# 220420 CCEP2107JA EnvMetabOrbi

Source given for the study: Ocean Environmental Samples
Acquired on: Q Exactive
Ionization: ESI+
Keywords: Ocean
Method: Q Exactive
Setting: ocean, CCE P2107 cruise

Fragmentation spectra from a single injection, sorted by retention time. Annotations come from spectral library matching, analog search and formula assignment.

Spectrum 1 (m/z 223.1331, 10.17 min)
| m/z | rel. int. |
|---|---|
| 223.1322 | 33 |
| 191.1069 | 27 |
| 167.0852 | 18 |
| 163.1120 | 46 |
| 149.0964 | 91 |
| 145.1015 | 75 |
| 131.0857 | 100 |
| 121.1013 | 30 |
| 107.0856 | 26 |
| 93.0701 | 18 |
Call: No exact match. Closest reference: Methyl jasmonate, CCC=CCC1C(=O)CCC1CC(=O)OC ([M+H]+ 225.1485), shifted by -2.0157 (-H2). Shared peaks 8, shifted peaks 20. So [M+H]+ of C13H18O3. Likely change: two fewer hydrogens (one more ring or double bond). The scaffold is a hypothesis.
Peaks: m/z 93.0701 C7H9+ (C6H10O3 lost) | m/z 107.0856 C8H11+ (C5H8O3 lost) | m/z 121.1013 C9H13+ (C4H6O3 lost) | m/z 131.0857 C10H11+ (C3H8O3 lost) | m/z 149.0964 C10H13O+ (C3H6O2 lost) | m/z 163.1120 C11H15O+ (C2H4O2 lost) | m/z 191.1069 C12H15O2+ (CH4O lost) | m/z 223.1322 C13H19O3+ precursor

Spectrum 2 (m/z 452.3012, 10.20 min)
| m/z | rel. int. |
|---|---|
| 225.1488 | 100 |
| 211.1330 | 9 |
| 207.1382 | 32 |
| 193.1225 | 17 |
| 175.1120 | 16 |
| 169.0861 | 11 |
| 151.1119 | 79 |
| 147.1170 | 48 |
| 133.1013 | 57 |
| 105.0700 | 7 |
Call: C25H42NO6+; most likely C25H38O6 as [M+NH4]+. No structure assigned. Class: Fatty Acyls.
Peaks: m/z 105.0700 C8H9+ | m/z 147.1170 C11H15+ | m/z 151.1119 C10H15O+ | m/z 169.0861 C9H13O3+ | m/z 175.1120 C12H15O+ | m/z 193.1225 C12H17O2+ | m/z 207.1382 C13H19O2+ | m/z 211.1330 C12H19O3+ | m/z 225.1488 C13H21O3+

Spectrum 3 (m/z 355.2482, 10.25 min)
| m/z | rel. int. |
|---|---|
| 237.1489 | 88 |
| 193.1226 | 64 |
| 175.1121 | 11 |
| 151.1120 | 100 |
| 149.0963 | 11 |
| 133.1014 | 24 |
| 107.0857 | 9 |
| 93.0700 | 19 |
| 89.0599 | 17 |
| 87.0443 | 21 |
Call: Composition C20H35O5+; not identified further.
Peaks: m/z 87.0443 C4H7O2+ | m/z 93.0700 C7H9+ | m/z 107.0857 C8H11+ | m/z 149.0963 C10H13O+ | m/z 151.1120 C10H15O+ | m/z 175.1121 C12H15O+ (C8H20O4 lost) | m/z 193.1226 C12H17O2+ (C8H18O3 lost) | m/z 237.1489 C14H21O3+ (C6H14O2 lost)

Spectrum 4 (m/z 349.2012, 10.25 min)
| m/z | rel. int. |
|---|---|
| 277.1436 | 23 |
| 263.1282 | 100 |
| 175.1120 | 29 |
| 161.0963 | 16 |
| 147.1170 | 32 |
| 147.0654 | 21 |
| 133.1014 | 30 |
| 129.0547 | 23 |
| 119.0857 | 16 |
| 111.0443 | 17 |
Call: Composition C20H29O5+; not identified further.
Peaks: m/z 111.0443 C6H7O2+ | m/z 119.0857 C9H11+ | m/z 129.0547 C6H9O3+ | m/z 147.0654 C6H11O4+ | m/z 147.1170 C11H15+ | m/z 161.0963 C11H13O+ (C9H16O4 lost) | m/z 175.1120 C12H15O+ (C8H14O4 lost) | m/z 263.1282 C15H19O4+ (C5H10O lost) | m/z 277.1436 C16H21O4+ (C4H8O lost)

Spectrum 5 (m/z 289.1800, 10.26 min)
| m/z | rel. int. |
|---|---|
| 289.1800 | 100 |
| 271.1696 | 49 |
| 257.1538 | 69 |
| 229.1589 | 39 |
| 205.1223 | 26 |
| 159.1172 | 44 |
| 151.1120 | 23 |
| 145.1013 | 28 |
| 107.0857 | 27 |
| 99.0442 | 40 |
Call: Composition C18H25O3+; not identified further.
Peaks: m/z 99.0442 C5H7O2+ (C13H18O lost) | m/z 107.0857 C8H11+ (C10H14O3 lost) | m/z 151.1120 C10H15O+ (C8H10O2 lost) | m/z 159.1172 C12H15+ (C6H10O3 lost) | m/z 205.1223 C13H17O2+ (C5H8O lost) | m/z 229.1589 C16H21O+ (C2H4O2 lost) | m/z 257.1538 C17H21O2+ (CH4O lost) | m/z 271.1696 C18H23O2+ (H2O lost) | m/z 289.1800 C18H25O3+ precursor

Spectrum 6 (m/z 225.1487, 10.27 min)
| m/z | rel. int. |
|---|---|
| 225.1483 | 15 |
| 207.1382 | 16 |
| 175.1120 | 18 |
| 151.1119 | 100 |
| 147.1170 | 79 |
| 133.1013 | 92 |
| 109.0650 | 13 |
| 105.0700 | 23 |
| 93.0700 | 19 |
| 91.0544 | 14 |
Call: Composition C13H21O3+; not identified further.
Peaks: m/z 91.0544 C7H7+ (C6H14O3 lost) | m/z 93.0700 C7H9+ (C6H12O3 lost) | m/z 105.0700 C8H9+ (C5H12O3 lost) | m/z 109.0650 C7H9O+ (C6H12O2 lost) | m/z 147.1170 C11H15+ (C2H6O3 lost) | m/z 151.1119 C10H15O+ (C3H6O2 lost) | m/z 175.1120 C12H15O+ (CH6O2 lost) | m/z 207.1382 C13H19O2+ (H2O lost) | m/z 225.1483 C13H21O3+ precursor

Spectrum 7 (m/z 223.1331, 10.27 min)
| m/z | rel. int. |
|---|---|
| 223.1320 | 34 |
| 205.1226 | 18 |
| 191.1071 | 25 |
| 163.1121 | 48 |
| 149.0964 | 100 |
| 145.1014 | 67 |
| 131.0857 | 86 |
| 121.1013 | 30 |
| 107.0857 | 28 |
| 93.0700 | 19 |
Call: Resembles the [M+H]+ spectrum of Methyl jasmonate (CCC=CCC1C(=O)CCC1CC(=O)OC, m/z 225.1485); the precursor differs by -H2. 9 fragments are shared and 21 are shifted. That gives C13H18O3 ([M+H]+). Likely change: two fewer hydrogens (one more ring or double bond). Treat the relationship as a lead only.
Peaks: m/z 93.0700 C7H9+ (C6H10O3 lost) | m/z 107.0857 C8H11+ (C5H8O3 lost) | m/z 121.1013 C9H13+ (C4H6O3 lost) | m/z 131.0857 C10H11+ (C3H8O3 lost) | m/z 149.0964 C10H13O+ (C3H6O2 lost) | m/z 163.1121 C11H15O+ (C2H4O2 lost) | m/z 191.1071 C12H15O2+ (CH4O lost) | m/z 205.1226 C13H17O2+ (H2O lost) | m/z 223.1320 C13H19O3+ precursor

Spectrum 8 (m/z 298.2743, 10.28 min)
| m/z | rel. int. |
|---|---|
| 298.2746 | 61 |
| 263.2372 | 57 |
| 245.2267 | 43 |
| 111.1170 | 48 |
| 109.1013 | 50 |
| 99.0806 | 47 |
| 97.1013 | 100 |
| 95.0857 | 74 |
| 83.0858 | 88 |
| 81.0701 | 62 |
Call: Composition C18H36NO2+; not identified further. Class: Fatty Acyls.
Peaks: m/z 81.0701 C6H9+ | m/z 83.0858 C6H11+ | m/z 95.0857 C7H11+ | m/z 97.1013 C7H13+ | m/z 99.0806 C6H11O+ (C12H25NO lost) | m/z 109.1013 C8H13+ (C10H23NO2 lost) | m/z 111.1170 C8H15+ (C10H21NO2 lost) | m/z 245.2267 C18H29+ (2 H2O + NH3 lost) | m/z 263.2372 C18H31O+ (H2O + NH3 lost) | m/z 298.2746 C18H36NO2+ precursor

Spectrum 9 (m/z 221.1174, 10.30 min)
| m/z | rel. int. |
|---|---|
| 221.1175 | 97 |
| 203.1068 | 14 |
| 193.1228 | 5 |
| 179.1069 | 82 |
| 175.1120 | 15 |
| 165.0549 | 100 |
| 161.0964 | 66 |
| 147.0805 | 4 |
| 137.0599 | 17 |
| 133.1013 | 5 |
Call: Composition C13H17O3+; not identified further.
Peaks: m/z 137.0599 C8H9O2+ (C5H8O lost) | m/z 147.0805 C10H11O+ (C3H6O2 lost) | m/z 161.0964 C11H13O+ (C2H4O2 lost) | m/z 165.0549 C9H9O3+ (C4H8 lost) | m/z 175.1120 C12H15O+ (CH2O2 lost) | m/z 179.1069 C11H15O2+ (C2H2O lost) | m/z 193.1228 C12H17O2+ (CO lost) | m/z 203.1068 C13H15O2+ (H2O lost) | m/z 221.1175 C13H17O3+ precursor

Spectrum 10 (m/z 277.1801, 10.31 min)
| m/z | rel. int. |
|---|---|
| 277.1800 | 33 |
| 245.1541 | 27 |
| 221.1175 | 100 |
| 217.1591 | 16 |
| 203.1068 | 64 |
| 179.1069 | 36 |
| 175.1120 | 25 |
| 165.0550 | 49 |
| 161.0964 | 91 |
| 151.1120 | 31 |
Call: Composition C17H25O3+; not identified further.
Peaks: m/z 151.1120 C10H15O+ (C7H10O2 lost) | m/z 161.0964 C11H13O+ (C6H12O2 lost) | m/z 165.0550 C9H9O3+ (C8H16 lost) | m/z 175.1120 C12H15O+ (C5H10O2 lost) | m/z 179.1069 C11H15O2+ (C6H10O lost) | m/z 203.1068 C13H15O2+ (C4H10O lost) | m/z 217.1591 C15H21O+ (C2H4O2 lost) | m/z 221.1175 C13H17O3+ (C4H8 lost) | m/z 245.1541 C16H21O2+ (CH4O lost) | m/z 277.1800 C17H25O3+ precursor

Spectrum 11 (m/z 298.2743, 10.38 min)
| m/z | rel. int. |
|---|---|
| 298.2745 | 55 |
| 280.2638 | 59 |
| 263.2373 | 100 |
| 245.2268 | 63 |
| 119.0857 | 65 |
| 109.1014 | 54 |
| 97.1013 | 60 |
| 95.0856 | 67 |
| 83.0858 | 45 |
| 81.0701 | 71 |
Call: Composition C18H36NO2+; not identified further. Class: Fatty Acyls.
Peaks: m/z 81.0701 C6H9+ | m/z 83.0858 C6H11+ | m/z 95.0856 C7H11+ | m/z 97.1013 C7H13+ | m/z 109.1014 C8H13+ (C10H23NO2 lost) | m/z 119.0857 C9H11+ (C9H25NO2 lost) | m/z 245.2268 C18H29+ (2 H2O + NH3 lost) | m/z 263.2373 C18H31O+ (H2O + NH3 lost) | m/z 280.2638 C18H34NO+ (H2O lost) | m/z 298.2745 C18H36NO2+ precursor

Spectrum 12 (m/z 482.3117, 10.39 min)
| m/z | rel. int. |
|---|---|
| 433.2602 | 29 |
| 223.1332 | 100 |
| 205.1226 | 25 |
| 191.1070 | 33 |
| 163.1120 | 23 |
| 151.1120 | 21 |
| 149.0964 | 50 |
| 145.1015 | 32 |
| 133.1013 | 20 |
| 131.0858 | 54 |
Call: C26H44NO7+; most likely C26H40O7 as [M+NH4]+. No structure assigned.
Peaks: m/z 131.0858 C10H11+ | m/z 149.0964 C10H13O+ | m/z 151.1120 C10H15O+ | m/z 163.1120 C11H15O+ | m/z 191.1070 C12H15O2+ | m/z 205.1226 C13H17O2+ | m/z 223.1332 C13H19O3+ | m/z 433.2602 C25H37O6+ (CH7NO lost)

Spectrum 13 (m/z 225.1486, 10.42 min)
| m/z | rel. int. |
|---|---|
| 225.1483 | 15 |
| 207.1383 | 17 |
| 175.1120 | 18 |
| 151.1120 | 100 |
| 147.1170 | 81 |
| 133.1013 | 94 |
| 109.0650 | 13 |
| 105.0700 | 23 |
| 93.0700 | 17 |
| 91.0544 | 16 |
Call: Composition C13H21O3+; not identified further.
Peaks: m/z 91.0544 C7H7+ (C6H14O3 lost) | m/z 93.0700 C7H9+ (C6H12O3 lost) | m/z 105.0700 C8H9+ (C5H12O3 lost) | m/z 109.0650 C7H9O+ (C6H12O2 lost) | m/z 147.1170 C11H15+ (C2H6O3 lost) | m/z 151.1120 C10H15O+ (C3H6O2 lost) | m/z 175.1120 C12H15O+ (CH6O2 lost) | m/z 207.1383 C13H19O2+ (H2O lost) | m/z 225.1483 C13H21O3+ precursor

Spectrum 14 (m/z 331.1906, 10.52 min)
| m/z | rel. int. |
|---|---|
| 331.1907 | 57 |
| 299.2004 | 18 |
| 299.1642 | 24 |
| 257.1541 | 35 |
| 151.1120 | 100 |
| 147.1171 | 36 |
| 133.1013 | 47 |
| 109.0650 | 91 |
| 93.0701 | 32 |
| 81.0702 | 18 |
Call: Composition C20H27O4+; not identified further.
Peaks: m/z 81.0702 C6H9+ | m/z 93.0701 C7H9+ | m/z 109.0650 C7H9O+ | m/z 147.1171 C11H15+ (C9H12O4 lost) | m/z 151.1120 C10H15O+ (C10H12O3 lost) | m/z 257.1541 C17H21O2+ (C3H6O2 lost) | m/z 299.1642 C19H23O3+ (CH4O lost) | m/z 331.1907 C20H27O4+ precursor

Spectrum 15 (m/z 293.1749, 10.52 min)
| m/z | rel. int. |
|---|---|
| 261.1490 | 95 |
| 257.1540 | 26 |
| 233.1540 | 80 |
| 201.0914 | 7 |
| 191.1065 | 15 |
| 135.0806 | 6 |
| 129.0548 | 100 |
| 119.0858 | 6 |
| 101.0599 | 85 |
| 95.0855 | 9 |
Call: C17H25O4+; most likely C17H24O4 as [M+H]+. No structure assigned.
Peaks: m/z 95.0855 C7H11+ (C10H14O4 lost) | m/z 101.0599 C5H9O2+ (C12H16O2 lost) | m/z 119.0858 C9H11+ (C8H14O4 lost) | m/z 129.0548 C6H9O3+ (C11H16O lost) | m/z 135.0806 C9H11O+ (C8H14O3 lost) | m/z 191.1065 C12H15O2+ (C5H10O2 lost) | m/z 233.1540 C15H21O2+ (C2H4O2 lost) | m/z 257.1540 C17H21O2+ (2 H2O lost) | m/z 261.1490 C16H21O3+ (CH4O lost)
Ranked candidates for C17H24O4 [M+H]+: COC(=O)CCCC(=O)c1cc(C(C)C)c(OC)cc1C, p=11% | methyl 5-(4-ethoxy-2,3,6-trimethylphenyl)-5-oxopentanoate, CCOc1cc(C)c(C(=O)CCCC(=O)OC)c(C)c1C, p=6% | other, p=83%

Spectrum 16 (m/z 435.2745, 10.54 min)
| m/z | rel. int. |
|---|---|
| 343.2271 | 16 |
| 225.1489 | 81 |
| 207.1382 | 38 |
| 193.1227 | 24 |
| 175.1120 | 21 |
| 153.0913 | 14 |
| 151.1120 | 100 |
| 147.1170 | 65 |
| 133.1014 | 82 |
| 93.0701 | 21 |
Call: Composition C25H39O6+; not identified further.
Peaks: m/z 93.0701 C7H9+ | m/z 147.1170 C11H15+ | m/z 151.1120 C10H15O+ | m/z 153.0913 C9H13O2+ | m/z 175.1120 C12H15O+ | m/z 193.1227 C12H17O2+ | m/z 207.1382 C13H19O2+ | m/z 225.1489 C13H21O3+ | m/z 343.2271 C22H31O3+ (C3H8O3 lost)

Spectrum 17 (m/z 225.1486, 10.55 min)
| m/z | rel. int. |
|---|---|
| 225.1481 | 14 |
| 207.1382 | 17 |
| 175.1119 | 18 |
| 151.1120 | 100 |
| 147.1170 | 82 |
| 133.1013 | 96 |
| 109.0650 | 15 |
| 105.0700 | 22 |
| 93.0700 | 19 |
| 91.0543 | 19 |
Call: Composition C13H21O3+; not identified further.
Peaks: m/z 91.0543 C7H7+ (C6H14O3 lost) | m/z 93.0700 C7H9+ (C6H12O3 lost) | m/z 105.0700 C8H9+ (C5H12O3 lost) | m/z 109.0650 C7H9O+ (C6H12O2 lost) | m/z 147.1170 C11H15+ (C2H6O3 lost) | m/z 151.1120 C10H15O+ (C3H6O2 lost) | m/z 175.1119 C12H15O+ (CH6O2 lost) | m/z 207.1382 C13H19O2+ (H2O lost) | m/z 225.1481 C13H21O3+ precursor

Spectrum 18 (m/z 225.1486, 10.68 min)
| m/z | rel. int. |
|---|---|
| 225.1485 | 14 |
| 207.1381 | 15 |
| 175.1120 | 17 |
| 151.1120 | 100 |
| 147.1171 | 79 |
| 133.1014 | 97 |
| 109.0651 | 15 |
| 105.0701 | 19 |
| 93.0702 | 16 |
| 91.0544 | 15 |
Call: Composition C13H21O3+; not identified further.
Peaks: m/z 91.0544 C7H7+ (C6H14O3 lost) | m/z 93.0702 C7H9+ (C6H12O3 lost) | m/z 105.0701 C8H9+ (C5H12O3 lost) | m/z 109.0651 C7H9O+ (C6H12O2 lost) | m/z 147.1171 C11H15+ (C2H6O3 lost) | m/z 151.1120 C10H15O+ (C3H6O2 lost) | m/z 175.1120 C12H15O+ (CH6O2 lost) | m/z 207.1381 C13H19O2+ (H2O lost) | m/z 225.1485 C13H21O3+ precursor

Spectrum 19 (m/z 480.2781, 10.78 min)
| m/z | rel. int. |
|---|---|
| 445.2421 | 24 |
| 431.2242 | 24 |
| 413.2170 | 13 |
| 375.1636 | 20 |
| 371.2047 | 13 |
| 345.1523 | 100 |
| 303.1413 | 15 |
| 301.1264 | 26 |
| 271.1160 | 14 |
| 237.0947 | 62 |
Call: No annotation.

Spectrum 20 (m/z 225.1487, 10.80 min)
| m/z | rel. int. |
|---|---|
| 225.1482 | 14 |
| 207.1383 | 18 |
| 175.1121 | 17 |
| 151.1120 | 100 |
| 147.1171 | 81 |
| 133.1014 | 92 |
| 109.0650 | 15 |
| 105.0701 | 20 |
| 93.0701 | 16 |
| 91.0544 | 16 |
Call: C13H21O3+; most likely C13H20O3 as [M+H]+. No structure assigned.
Peaks: m/z 91.0544 C7H7+ (C6H14O3 lost) | m/z 93.0701 C7H9+ (C6H12O3 lost) | m/z 105.0701 C8H9+ (C5H12O3 lost) | m/z 109.0650 C7H9O+ (C6H12O2 lost) | m/z 147.1171 C11H15+ (C2H6O3 lost) | m/z 151.1120 C10H15O+ (C3H6O2 lost) | m/z 175.1121 C12H15O+ (CH6O2 lost) | m/z 207.1383 C13H19O2+ (H2O lost) | m/z 225.1482 C13H21O3+ precursor
Ranked candidates for C13H20O3 [M+H]+: Methyl jasmonate, CCC=CCC1C(=O)CCC1CC(=O)OC, p=22% | other, p=78%

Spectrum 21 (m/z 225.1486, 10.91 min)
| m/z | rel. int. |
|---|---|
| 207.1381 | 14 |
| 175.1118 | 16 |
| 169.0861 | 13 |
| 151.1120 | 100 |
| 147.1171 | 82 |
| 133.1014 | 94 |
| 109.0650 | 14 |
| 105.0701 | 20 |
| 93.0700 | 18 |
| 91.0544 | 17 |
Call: Composition C13H21O3+; not identified further.
Peaks: m/z 91.0544 C7H7+ (C6H14O3 lost) | m/z 93.0700 C7H9+ (C6H12O3 lost) | m/z 105.0701 C8H9+ (C5H12O3 lost) | m/z 109.0650 C7H9O+ (C6H12O2 lost) | m/z 147.1171 C11H15+ (C2H6O3 lost) | m/z 151.1120 C10H15O+ (C3H6O2 lost) | m/z 169.0861 C9H13O3+ (C4H8 lost) | m/z 175.1118 C12H15O+ (CH6O2 lost) | m/z 207.1381 C13H19O2+ (H2O lost)

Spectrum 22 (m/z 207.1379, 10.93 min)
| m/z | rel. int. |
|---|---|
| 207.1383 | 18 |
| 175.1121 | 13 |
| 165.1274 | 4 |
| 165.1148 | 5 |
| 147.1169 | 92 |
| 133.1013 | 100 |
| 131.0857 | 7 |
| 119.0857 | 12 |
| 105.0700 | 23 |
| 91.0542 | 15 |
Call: Composition C13H19O2+; not identified further.
Peaks: m/z 91.0542 C7H7+ (C6H12O2 lost) | m/z 105.0700 C8H9+ (C5H10O2 lost) | m/z 119.0857 C9H11+ (C4H8O2 lost) | m/z 131.0857 C10H11+ (C3H8O2 lost) | m/z 147.1169 C11H15+ (C2H4O2 lost) | m/z 165.1274 C11H17O+ (C2H2O lost) | m/z 175.1121 C12H15O+ (CH4O lost) | m/z 207.1383 C13H19O2+ precursor

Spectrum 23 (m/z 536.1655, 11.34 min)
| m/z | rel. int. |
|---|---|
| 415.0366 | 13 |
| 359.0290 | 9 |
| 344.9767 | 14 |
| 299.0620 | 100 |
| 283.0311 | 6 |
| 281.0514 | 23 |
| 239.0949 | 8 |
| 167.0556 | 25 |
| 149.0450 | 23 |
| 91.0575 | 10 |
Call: Not annotated.

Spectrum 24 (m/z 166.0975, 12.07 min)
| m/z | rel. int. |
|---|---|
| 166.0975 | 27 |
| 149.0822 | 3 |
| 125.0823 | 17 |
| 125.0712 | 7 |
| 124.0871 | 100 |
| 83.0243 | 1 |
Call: C8H12N3O+; most likely C8H11N3O as [M+H]+. No structure assigned. Class: Organonitrogen compounds.
Peaks: m/z 124.0871 C6H10N3+ (C2H2O lost) | m/z 125.0712 C6H9N2O+ (C2H3N lost) | m/z 166.0975 C8H12N3O+ precursor
Ranked candidates for C8H11N3O [M+H]+: N-(2,5-dimethylpyrimidin-4-yl)acetamide, CC(=O)Nc1nc(C)ncc1C (in silico), p=8% | N-(2,6-dimethylpyrimidin-4-yl)acetamide, CC(=O)Nc1cc(C)nc(C)n1 (in silico), p=6% | N-(4,6-dimethylpyrimidin-2-yl)acetamide, CC(=O)Nc1nc(C)cc(C)n1, p=6% | other, p=80%

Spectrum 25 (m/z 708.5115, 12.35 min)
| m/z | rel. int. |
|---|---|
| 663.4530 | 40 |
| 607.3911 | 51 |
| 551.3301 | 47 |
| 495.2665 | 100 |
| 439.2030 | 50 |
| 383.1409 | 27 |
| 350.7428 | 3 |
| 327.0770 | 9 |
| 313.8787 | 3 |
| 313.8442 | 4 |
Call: No confident match or formula.

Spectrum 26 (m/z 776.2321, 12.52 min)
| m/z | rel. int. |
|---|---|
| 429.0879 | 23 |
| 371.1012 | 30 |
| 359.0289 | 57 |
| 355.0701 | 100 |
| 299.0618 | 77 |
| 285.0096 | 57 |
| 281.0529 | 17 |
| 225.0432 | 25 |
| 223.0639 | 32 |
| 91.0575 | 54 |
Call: Unassigned.

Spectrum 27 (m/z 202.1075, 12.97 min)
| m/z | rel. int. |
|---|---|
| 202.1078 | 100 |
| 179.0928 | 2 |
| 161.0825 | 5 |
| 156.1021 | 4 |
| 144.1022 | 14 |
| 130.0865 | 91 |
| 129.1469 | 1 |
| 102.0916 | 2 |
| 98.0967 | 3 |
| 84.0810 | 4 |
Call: Composition C9H16NO4+; not identified further. Class: Carboxylic acids and derivatives.
Peaks: m/z 84.0810 C5H10N+ (C4H6O4 lost) | m/z 130.0865 C6H12NO2+ (C3H4O2 lost) | m/z 144.1022 C7H14NO2+ (C2H2O2 lost) | m/z 156.1021 C8H14NO2+ (CH2O2 lost) | m/z 202.1078 C9H16NO4+ precursor

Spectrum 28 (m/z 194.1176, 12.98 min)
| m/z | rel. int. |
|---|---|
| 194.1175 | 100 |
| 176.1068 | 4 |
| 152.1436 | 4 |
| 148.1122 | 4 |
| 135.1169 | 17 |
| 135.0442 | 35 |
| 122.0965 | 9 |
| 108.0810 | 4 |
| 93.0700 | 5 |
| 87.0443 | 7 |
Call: C11H16NO2+; most likely C11H15NO2 as [M+H]+. No structure assigned.
Peaks: m/z 87.0443 C4H7O2+ (C7H9N lost) | m/z 93.0700 C7H9+ (C4H7NO2 lost) | m/z 108.0810 C7H10N+ (C4H6O2 lost) | m/z 122.0965 C8H12N+ (C3H4O2 lost) | m/z 135.0442 C8H7O2+ (C3H9N lost) | m/z 135.1169 C10H15+ (CHNO2 lost) | m/z 148.1122 C10H14N+ (CH2O2 lost) | m/z 176.1068 C11H14NO+ (H2O lost) | m/z 194.1175 C11H16NO2+ precursor

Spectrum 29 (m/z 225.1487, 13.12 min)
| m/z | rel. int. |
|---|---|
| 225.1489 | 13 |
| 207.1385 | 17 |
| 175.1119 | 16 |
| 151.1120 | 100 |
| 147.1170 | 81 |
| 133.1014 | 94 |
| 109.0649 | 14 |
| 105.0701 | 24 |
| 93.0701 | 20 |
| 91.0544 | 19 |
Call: C13H21O3+; most likely C13H20O3 as [M+H]+. No structure assigned.
Peaks: m/z 91.0544 C7H7+ (C6H14O3 lost) | m/z 93.0701 C7H9+ (C6H12O3 lost) | m/z 105.0701 C8H9+ (C5H12O3 lost) | m/z 109.0649 C7H9O+ (C6H12O2 lost) | m/z 147.1170 C11H15+ (C2H6O3 lost) | m/z 151.1120 C10H15O+ (C3H6O2 lost) | m/z 175.1119 C12H15O+ (CH6O2 lost) | m/z 207.1385 C13H19O2+ (H2O lost) | m/z 225.1489 C13H21O3+ precursor
Ranked candidates for C13H20O3 [M+H]+: Methyl jasmonate, CCC=CCC1C(=O)CCC1CC(=O)OC, p=22% | other, p=78%

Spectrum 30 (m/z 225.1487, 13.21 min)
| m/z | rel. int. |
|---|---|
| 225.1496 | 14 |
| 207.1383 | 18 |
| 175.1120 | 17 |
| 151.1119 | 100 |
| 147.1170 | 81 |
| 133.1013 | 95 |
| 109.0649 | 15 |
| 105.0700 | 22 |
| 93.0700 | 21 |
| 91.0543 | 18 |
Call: C13H21O3+; most likely C13H20O3 as [M+H]+. No structure assigned.
Peaks: m/z 91.0543 C7H7+ (C6H14O3 lost) | m/z 93.0700 C7H9+ (C6H12O3 lost) | m/z 105.0700 C8H9+ (C5H12O3 lost) | m/z 109.0649 C7H9O+ (C6H12O2 lost) | m/z 147.1170 C11H15+ (C2H6O3 lost) | m/z 151.1119 C10H15O+ (C3H6O2 lost) | m/z 175.1120 C12H15O+ (CH6O2 lost) | m/z 207.1383 C13H19O2+ (H2O lost) | m/z 225.1496 C13H21O3+ precursor
Ranked candidates for C13H20O3 [M+H]+: Methyl jasmonate, CCC=CCC1C(=O)CCC1CC(=O)OC, p=22% | other, p=78%

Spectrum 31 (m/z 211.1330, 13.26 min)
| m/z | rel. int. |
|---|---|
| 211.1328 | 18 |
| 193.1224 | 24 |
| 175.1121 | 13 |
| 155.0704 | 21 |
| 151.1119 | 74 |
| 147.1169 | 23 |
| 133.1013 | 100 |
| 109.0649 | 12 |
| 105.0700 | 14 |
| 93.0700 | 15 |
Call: Jasmonic acid, C12H18O3, [M+H]+, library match (level 2). SMILES CCC=CCC1C(=O)CCC1CC(=O)O No standard was run, so an isomer is possible. Class: Fatty Acyls.
Peaks: m/z 93.0700 C7H9+ (C5H10O3 lost) | m/z 105.0700 C8H9+ (C4H10O3 lost) | m/z 109.0649 C7H9O+ (C5H10O2 lost) | m/z 147.1169 C11H15+ (CH2O2 + H2O lost) | m/z 151.1119 C10H15O+ (piece *C1CCC(=O)C1CC=CCC) | m/z 155.0704 C8H11O3+ (piece *CC1C(=O)CCC1CC(=O)O) | m/z 175.1121 C12H15O+ (2 H2O lost) | m/z 193.1224 C12H17O2+ (H2O lost) | m/z 211.1328 C12H19O3+ precursor

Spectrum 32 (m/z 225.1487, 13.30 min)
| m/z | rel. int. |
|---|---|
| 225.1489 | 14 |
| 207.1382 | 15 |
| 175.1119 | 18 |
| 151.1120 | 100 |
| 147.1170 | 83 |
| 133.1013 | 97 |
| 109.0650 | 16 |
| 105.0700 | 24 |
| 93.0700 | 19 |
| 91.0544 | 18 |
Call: C13H21O3+; most likely C13H20O3 as [M+H]+. No structure assigned.
Peaks: m/z 91.0544 C7H7+ (C6H14O3 lost) | m/z 93.0700 C7H9+ (C6H12O3 lost) | m/z 105.0700 C8H9+ (C5H12O3 lost) | m/z 109.0650 C7H9O+ (C6H12O2 lost) | m/z 147.1170 C11H15+ (C2H6O3 lost) | m/z 151.1120 C10H15O+ (C3H6O2 lost) | m/z 175.1119 C12H15O+ (CH6O2 lost) | m/z 207.1382 C13H19O2+ (H2O lost) | m/z 225.1489 C13H21O3+ precursor
Ranked candidates for C13H20O3 [M+H]+: Methyl jasmonate, CCC=CCC1C(=O)CCC1CC(=O)OC, p=22% | other, p=78%

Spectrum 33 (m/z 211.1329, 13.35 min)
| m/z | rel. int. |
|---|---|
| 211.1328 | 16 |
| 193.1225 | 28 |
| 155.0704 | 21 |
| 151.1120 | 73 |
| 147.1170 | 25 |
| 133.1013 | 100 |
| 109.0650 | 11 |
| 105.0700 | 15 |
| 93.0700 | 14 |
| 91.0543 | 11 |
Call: [M+H]+ of Jasmonic acid (C12H18O3); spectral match. CCC=CCC1C(=O)CCC1CC(=O)O Isomers are not excluded. (Lipids and lipid-like molecules / Fatty Acyls).
Peaks: m/z 91.0543 C7H7+ (C5H12O3 lost) | m/z 93.0700 C7H9+ (C5H10O3 lost) | m/z 105.0700 C8H9+ (C4H10O3 lost) | m/z 109.0650 C7H9O+ (C5H10O2 lost) | m/z 147.1170 C11H15+ (CH2O2 + H2O lost) | m/z 151.1120 C10H15O+ (piece *C1CCC(=O)C1CC=CCC) | m/z 155.0704 C8H11O3+ (piece *CC1C(=O)CCC1CC(=O)O) | m/z 193.1225 C12H17O2+ (H2O lost) | m/z 211.1328 C12H19O3+ precursor

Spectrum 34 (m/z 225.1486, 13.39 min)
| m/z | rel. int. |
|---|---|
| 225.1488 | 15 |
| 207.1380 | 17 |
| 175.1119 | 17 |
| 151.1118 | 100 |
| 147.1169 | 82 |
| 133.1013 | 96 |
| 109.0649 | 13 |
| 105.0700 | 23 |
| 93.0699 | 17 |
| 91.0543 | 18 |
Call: C13H21O3+; most likely C13H20O3 as [M+H]+. No structure assigned.
Peaks: m/z 91.0543 C7H7+ (C6H14O3 lost) | m/z 93.0699 C7H9+ (C6H12O3 lost) | m/z 105.0700 C8H9+ (C5H12O3 lost) | m/z 109.0649 C7H9O+ (C6H12O2 lost) | m/z 147.1169 C11H15+ (C2H6O3 lost) | m/z 151.1118 C10H15O+ (C3H6O2 lost) | m/z 175.1119 C12H15O+ (CH6O2 lost) | m/z 207.1380 C13H19O2+ (H2O lost) | m/z 225.1488 C13H21O3+ precursor
Ranked candidates for C13H20O3 [M+H]+: Methyl jasmonate, CCC=CCC1C(=O)CCC1CC(=O)OC, p=22% | other, p=78%

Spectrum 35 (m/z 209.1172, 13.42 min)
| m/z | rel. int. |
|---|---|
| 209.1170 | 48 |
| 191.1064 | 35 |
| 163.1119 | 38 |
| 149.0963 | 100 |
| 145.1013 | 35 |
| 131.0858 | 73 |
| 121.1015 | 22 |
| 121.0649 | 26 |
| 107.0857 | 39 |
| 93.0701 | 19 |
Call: Composition C12H17O3+; not identified further.
Peaks: m/z 93.0701 C7H9+ (C5H8O3 lost) | m/z 107.0857 C8H11+ (C4H6O3 lost) | m/z 121.0649 C8H9O+ (C4H8O2 lost) | m/z 121.1015 C9H13+ (C3H4O3 lost) | m/z 131.0858 C10H11+ (C2H6O3 lost) | m/z 149.0963 C10H13O+ (C2H4O2 lost) | m/z 163.1119 C11H15O+ (CH2O2 lost) | m/z 191.1064 C12H15O2+ (H2O lost) | m/z 209.1170 C12H17O3+ precursor

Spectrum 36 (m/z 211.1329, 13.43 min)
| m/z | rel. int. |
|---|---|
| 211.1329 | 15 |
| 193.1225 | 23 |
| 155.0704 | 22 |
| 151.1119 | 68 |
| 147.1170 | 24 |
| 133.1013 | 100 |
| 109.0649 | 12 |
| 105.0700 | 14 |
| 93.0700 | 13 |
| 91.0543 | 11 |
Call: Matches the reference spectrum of Jasmonic acid. Formula C12H18O3, ion [M+H]+, structure C1CC(CC(=O)O)C(CC=CCC)C1=O.
Peaks: m/z 91.0543 C7H7+ (C5H12O3 lost) | m/z 93.0700 C7H9+ (C5H10O3 lost) | m/z 105.0700 C8H9+ (C4H10O3 lost) | m/z 109.0649 C7H9O+ (C5H10O2 lost) | m/z 147.1170 C11H15+ (CH2O2 + H2O lost) | m/z 151.1119 C10H15O+ (piece *C1CCC(=O)C1CC=CCC) | m/z 155.0704 C8H11O3+ (piece *CC1C(=O)CCC1CC(=O)O) | m/z 193.1225 C12H17O2+ (H2O lost) | m/z 211.1329 C12H19O3+ precursor

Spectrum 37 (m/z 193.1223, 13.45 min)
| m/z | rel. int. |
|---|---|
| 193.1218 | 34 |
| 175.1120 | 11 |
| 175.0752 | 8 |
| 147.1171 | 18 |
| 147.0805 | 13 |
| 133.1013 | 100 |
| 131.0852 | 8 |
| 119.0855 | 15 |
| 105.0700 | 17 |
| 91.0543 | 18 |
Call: Composition C12H17O2+; not identified further.
Peaks: m/z 91.0543 C7H7+ (C5H10O2 lost) | m/z 105.0700 C8H9+ (C4H8O2 lost) | m/z 119.0855 C9H11+ (C3H6O2 lost) | m/z 131.0852 C10H11+ (C2H6O2 lost) | m/z 147.0805 C10H11O+ (C2H6O lost) | m/z 147.1171 C11H15+ (CH2O2 lost) | m/z 175.1120 C12H15O+ (H2O lost) | m/z 193.1218 C12H17O2+ precursor

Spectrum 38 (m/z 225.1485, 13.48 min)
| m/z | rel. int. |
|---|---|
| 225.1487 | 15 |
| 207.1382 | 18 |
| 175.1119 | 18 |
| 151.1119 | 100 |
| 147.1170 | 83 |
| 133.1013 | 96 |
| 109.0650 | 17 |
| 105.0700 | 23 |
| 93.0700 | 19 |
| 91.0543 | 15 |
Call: C13H21O3+; most likely C13H20O3 as [M+H]+. No structure assigned.
Peaks: m/z 91.0543 C7H7+ (C6H14O3 lost) | m/z 93.0700 C7H9+ (C6H12O3 lost) | m/z 105.0700 C8H9+ (C5H12O3 lost) | m/z 109.0650 C7H9O+ (C6H12O2 lost) | m/z 147.1170 C11H15+ (C2H6O3 lost) | m/z 151.1119 C10H15O+ (C3H6O2 lost) | m/z 175.1119 C12H15O+ (CH6O2 lost) | m/z 207.1382 C13H19O2+ (H2O lost) | m/z 225.1487 C13H21O3+ precursor
Ranked candidates for C13H20O3 [M+H]+: Methyl jasmonate, CCC=CCC1C(=O)CCC1CC(=O)OC, p=22% | other, p=78%
